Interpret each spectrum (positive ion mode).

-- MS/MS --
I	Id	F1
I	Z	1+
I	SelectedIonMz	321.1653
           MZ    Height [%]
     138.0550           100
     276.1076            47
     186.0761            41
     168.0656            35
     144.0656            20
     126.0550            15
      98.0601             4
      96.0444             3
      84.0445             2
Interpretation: Composition C13H25N2O7+; not identified further. Class: Organooxygen compounds. It comes off at 32 s.
Peak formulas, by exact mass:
276.1076 C11H18NO7+ (loss of C2H7N)
186.0761 C8H12NO4+
168.0656 C8H10NO3+
144.0656 C6H10NO3+
138.0550 C7H8NO2+
126.0550 C6H8NO2+
98.0601 C5H8NO+

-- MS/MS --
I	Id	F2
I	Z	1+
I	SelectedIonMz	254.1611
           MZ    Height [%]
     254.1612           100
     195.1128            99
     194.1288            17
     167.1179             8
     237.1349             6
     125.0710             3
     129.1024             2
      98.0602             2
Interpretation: Composition C11H20N5O2+; not identified further. It comes off at 36 s.
Peak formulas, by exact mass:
254.1612 precursor
237.1349 C11H17N4O2+ (loss of NH3)
195.1128 C10H15N2O2+ (loss of CH5N3)
194.1288 C10H16N3O+ (loss of CH4N2O)
167.1179 C9H15N2O+ (loss of C2H5N3O)

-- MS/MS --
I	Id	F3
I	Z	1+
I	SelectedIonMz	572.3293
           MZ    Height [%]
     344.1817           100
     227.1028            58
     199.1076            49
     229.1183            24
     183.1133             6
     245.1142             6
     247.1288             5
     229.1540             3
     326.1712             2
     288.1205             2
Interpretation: Formula only (level 4): C26H45N5O9, [M+H]+. It comes off at 49 s.
Peak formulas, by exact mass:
344.1817 C15H26N3O6+
247.1288 C10H19N2O5+
245.1142 C10H17N2O5+
229.1183 C10H17N2O4+
227.1028 C10H15N2O4+
199.1076 C9H15N2O3+
183.1133 C9H15N2O2+

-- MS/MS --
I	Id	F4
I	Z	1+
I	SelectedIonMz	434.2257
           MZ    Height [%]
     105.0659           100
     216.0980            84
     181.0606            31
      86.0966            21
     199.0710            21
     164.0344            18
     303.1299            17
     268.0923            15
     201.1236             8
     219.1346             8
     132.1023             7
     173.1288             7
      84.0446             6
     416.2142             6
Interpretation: Ion C17H32N5O8+, likely [M+H]+ of C17H31N5O8; structure open. It comes off at 52 s.
Candidates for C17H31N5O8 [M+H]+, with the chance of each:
0.15 CC(C)CC(NC(=O)C(CO)NC(=O)C(CCC(N)=O)NC(=O)C(N)CO)C(=O)O (in silico)
0.85 other
Peak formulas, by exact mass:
416.2142 C17H30N5O7+ (loss of H2O)
303.1299 C11H19N4O6+
219.1346 C9H19N2O4+
216.0980 C8H14N3O4+
201.1236 C9H17N2O3+
199.0710 C8H11N2O4+
181.0606 C8H9N2O3+
173.1288 C8H17N2O2+
164.0344 C8H6NO3+
132.1023 C6H14NO2+
105.0659 C3H9N2O2+
86.0966 C5H12N+
84.0446 C4H6NO+

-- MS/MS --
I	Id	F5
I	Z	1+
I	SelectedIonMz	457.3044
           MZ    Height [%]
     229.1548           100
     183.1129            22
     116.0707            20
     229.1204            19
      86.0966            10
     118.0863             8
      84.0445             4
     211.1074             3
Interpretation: Composition C22H41N4O6+; not identified further. It comes off at 57 s.
Peak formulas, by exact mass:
229.1548 C11H21N2O3+
229.1204 C13H15N3O+•
183.1129 C9H15N2O2+
118.0863 C5H12NO2+
116.0707 C5H10NO2+
86.0966 C5H12N+
84.0445 C4H6NO+

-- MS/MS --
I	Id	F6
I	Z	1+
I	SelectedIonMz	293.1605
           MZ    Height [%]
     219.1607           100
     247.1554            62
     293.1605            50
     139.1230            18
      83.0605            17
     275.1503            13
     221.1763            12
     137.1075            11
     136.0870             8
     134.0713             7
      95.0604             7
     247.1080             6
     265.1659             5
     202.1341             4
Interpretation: Composition C14H21N4O3+; not identified further. Class: Carboxylic acids and derivatives. It comes off at 58 s.
Candidates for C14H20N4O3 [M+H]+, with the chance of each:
0.10 CC(C)CC1NC=CN(C(Cc2cnc[nH]2)C(=O)O)C1=O (in silico)
0.90 other
Peak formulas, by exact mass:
293.1605 precursor
275.1503 C14H19N4O2+ (loss of H2O)
265.1659 C13H21N4O2+ (loss of CO)
247.1554 C13H19N4O+ (loss of CH2O2)
247.1080 C13H15N2O3+ (loss of CH6N2)
221.1763 C12H21N4+ (loss of C2O3)
219.1607 C12H19N4+ (loss of C2H2O3)
202.1341 C12H16N3+ (loss of C2H5NO3)
139.1230 C8H15N2+
137.1075 C8H13N2+
136.0870 C7H10N3+
134.0713 C7H8N3+
95.0604 C5H7N2+
83.0605 C4H7N2+

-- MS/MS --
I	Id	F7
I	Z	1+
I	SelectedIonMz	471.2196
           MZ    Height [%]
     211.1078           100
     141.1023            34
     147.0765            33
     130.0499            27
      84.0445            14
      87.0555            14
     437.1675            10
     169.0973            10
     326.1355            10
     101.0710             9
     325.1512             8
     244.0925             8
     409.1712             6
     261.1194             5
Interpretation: Ion C19H31N6O8+, likely [M+H]+ of C19H30N6O8; structure open. It comes off at 64 s.
Peak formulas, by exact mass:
409.1712 C18H25N4O7+ (loss of CH6N2O)
326.1355 C14H20N3O6+
325.1512 C14H21N4O5+
261.1194 C9H17N4O5+
244.0925 C9H14N3O5+
211.1078 C10H15N2O3+
169.0973 C8H13N2O2+
147.0765 C5H11N2O3+
141.1023 C7H13N2O+
130.0499 C5H8NO3+
101.0710 C4H9N2O+
87.0555 C3H7N2O+
84.0445 C4H6NO+

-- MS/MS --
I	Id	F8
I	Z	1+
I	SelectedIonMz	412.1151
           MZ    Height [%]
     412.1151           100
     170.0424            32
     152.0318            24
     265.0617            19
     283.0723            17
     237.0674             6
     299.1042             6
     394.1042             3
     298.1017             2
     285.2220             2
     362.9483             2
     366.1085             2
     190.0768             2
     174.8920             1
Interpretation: Ion C15H23N3NaO7S+, likely [M+Na]+ of C15H23N3O7S; structure open. It comes off at 67 s.
Peak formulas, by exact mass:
412.1151 precursor
394.1042 C15H21N3NaO6S+ (loss of H2O)
366.1085 C14H21N3NaO5S+ (loss of CH2O2)
299.1042 C11H20N2NaO4S+
298.1017 C10H17N3NaO6+
283.0723 C10H16N2NaO4S+
265.0617 C10H14N2NaO3S+
237.0674 C9H14N2NaO2S+
170.0424 C5H9NNaO4+
152.0318 C5H7NNaO3+

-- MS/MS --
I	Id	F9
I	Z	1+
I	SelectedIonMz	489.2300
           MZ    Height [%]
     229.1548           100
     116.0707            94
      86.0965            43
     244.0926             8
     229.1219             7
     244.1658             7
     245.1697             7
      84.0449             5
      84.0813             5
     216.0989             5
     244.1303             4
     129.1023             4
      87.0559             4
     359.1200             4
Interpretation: Composition C19H33N6O9+; not identified further. This ion alone may not settle the call. It comes off at 67 s.
Peak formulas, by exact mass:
244.1658 C11H22N3O3+
244.0926 C9H14N3O5+
229.1548 C11H21N2O3+
229.1219 C15H17O2+
216.0989 C8H14N3O4+
129.1023 C6H13N2O+
116.0707 C5H10NO2+
87.0559 C3H7N2O+
86.0965 C5H12N+
84.0813 C5H10N+
84.0449 C4H6NO+

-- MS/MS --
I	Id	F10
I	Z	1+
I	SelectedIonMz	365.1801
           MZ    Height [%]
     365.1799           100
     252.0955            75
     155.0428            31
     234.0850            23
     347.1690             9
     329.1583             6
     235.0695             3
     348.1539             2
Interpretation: Ion C15H26N4NaO5+, likely [M+Na]+ of C15H26N4O5; structure open. It comes off at 68 s.
Peak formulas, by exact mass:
365.1799 precursor
347.1690 C15H24N4NaO4+ (loss of H2O)
252.0955 C9H15N3NaO4+
234.0850 C9H13N3NaO3+
155.0428 C4H8N2NaO3+

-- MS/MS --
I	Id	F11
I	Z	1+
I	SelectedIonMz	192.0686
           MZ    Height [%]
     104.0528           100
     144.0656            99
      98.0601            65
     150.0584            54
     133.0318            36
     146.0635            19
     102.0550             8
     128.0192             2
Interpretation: N-acetyl-dl-methionine, C7H13NO3S, [M+H]+, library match (level 2). SMILES CSCCC(NC(C)=O)C(=O)O The spectrum does not separate it from CCCC(=O)NC(CS)C(=O)O. It comes off at 70 s.
Peak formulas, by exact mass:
150.0584 C5H12NO2S+ (loss of C2H2O)
146.0635 C6H12NOS+ (loss of CH2O2)
144.0656 C6H10NO3+ (loss of CH4S)
133.0318 C5H9O2S+ (loss of C2H5NO)
104.0528 C4H10NS+ (loss of C3H4O3)
102.0550 C4H8NO2+ (loss of C3H6OS)
98.0601 C5H8NO+ (loss of C2H6O2S)

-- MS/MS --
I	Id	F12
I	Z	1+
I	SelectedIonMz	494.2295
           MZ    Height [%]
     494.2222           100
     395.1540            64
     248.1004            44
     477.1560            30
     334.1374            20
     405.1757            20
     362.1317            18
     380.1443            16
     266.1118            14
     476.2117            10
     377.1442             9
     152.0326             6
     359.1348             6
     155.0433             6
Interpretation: No annotation. It comes off at 72 s.

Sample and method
Species: Bacillus subtilis
MS platform: Q Exactive
Medium: LB agar
Time: 96 h
Genotype: wild type
Study: Pseud Bac timecourse 2
Repository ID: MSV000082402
